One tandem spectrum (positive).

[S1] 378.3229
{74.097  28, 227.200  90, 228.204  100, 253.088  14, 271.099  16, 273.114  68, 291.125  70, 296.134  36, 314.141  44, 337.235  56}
Unknown. RT = 678 s

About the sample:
Instrument: Q Exactive
Extract: methanol-water 1:1
Method: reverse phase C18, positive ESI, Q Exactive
Material: Fries
Data set: Burger ingredients common human diet
